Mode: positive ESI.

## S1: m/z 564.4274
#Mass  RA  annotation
120.995  1000  C3H5O3S+
310.312  316  C20H40NO+
282.278  316  C18H36NO+
102.984  292  C3H3O2S+
57.070  177  C4H9+
283.277  104
71.085  100  C5H11+
85.100  97  C6H13+
73.024  55
58.072  54
311.310  51
281.297  43
193.016  42  C6H9O5S+
127.071  30
Interpretation: The ion is C30H62NO6S+. RT = 292 s

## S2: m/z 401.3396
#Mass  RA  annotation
81.070  1000  C6H9+
95.086  949  C7H11+
69.069  631  C5H9+
67.053  571  C5H7+
79.058  479
93.070  409  C7H9+
71.086  375  C5H11+
83.085  327  C6H11+
105.071  327
135.118  306  C10H15+
69.033  303  C4H5O+
157.099  301
119.090  281
55.054  280  C4H7+
154.076  215
141.069  215  C11H9+
98.066  208
145.098  204
356.328  202
96.088  200
187.145  197
189.123  196
57.070  181  C4H9+
107.046  178
211.151  175
161.132  170  C12H17+
116.057  168
133.106  167
Interpretation: The ion is C27H45O2+. RT = 271 s.
Chance of each structure for C27H44O2 [M+H]+: alfacalcidol, C=C1C(=CC=C2CCCC3(C)C2CCC3C(C)CCCC(C)C)CC(O)CC1O, p=0.11; 7-Oxocholesterol, CC(C)CCCC(C)C1CCC2C3C(=O)C=C4CC(O)CCC4(C)C3CCC12C, p=0.04; CC(C)CCCC(C)C1CCC2C3CC(=O)OC45CC4CCC5(C)C3CCC12C, p=0.03; not listed, p=0.82

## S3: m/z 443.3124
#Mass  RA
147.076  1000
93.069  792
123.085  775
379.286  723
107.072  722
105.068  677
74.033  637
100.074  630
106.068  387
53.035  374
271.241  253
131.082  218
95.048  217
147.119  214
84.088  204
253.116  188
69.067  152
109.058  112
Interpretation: No annotation. RT = 265 s

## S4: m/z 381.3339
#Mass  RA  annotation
81.070  1000  C6H9+
95.087  713  C7H11+
67.054  630  C5H7+
55.054  542  C4H7+
69.069  467  C5H9+
55.018  253  C3H3O+
109.102  231  C8H13+
85.103  183
83.087  175
77.039  169  C6H5+
82.077  167
68.057  165
123.112  159
137.132  146  C10H17+
93.070  140  C7H9+
69.057  129
79.052  125
131.090  125
105.068  120
107.047  119
57.070  111  C4H9+
96.090  105
58.074  103
110.105  102
84.050  96
83.053  93
99.079  93  C6H11O+
121.102  73  C9H13+
Interpretation: The ion is C24H45O3+. RT = 279 s

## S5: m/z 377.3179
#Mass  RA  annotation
157.100  1000  C12H13+
81.069  911  C6H9+
109.099  659
95.085  488  C7H11+
107.086  350  C8H11+
79.053  328  C6H7+
55.053  321  C4H7+
131.085  284  C10H11+
69.070  281  C5H9+
98.986  263
67.054  236  C5H7+
183.115  222  C14H15+
93.071  220  C7H9+
120.088  207
97.100  206  C7H13+
159.116  204  C12H15+
143.088  199
169.098  196
158.108  196
57.069  193  C4H9+
155.011  189
171.117  171  C13H15+
173.139  167
197.130  162
145.105  158
77.036  155
160.126  153
129.068  147
Interpretation: The ion is C28H41+. Another ion of the same compound would help confirm this. RT = 264 s

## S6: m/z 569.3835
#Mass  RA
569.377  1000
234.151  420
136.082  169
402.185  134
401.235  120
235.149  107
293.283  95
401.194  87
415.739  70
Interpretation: No confident match or formula. RT = 291 s

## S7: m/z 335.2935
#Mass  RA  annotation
67.054  1000  C5H7+
55.054  904  C4H7+
81.071  684  C6H9+
55.018  443  C3H3O+
95.087  251
69.072  236
93.071  214  C7H9+
109.101  211  C8H13+
79.055  152  C6H7+
57.070  136  C4H9+
125.096  115  C8H13O+
97.102  93  C7H13+
70.073  86
91.053  74  C7H7+
83.088  69
68.057  62
96.086  53
74.098  51
131.083  43
58.036  42
119.062  41
107.084  37
121.102  33
58.065  32
Interpretation: The ion is C22H39O2+. RT = 279 s

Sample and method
Study organism: Marine sponges, algae and tunicates
Study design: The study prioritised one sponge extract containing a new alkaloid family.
Run details: material: marine sponge n-BuOH extract; extract: n-BuOH partition of EtOH extract; method: UPLC-QTOF MS/MS, Agilent 6545
Data set: Marine Specimens Lab
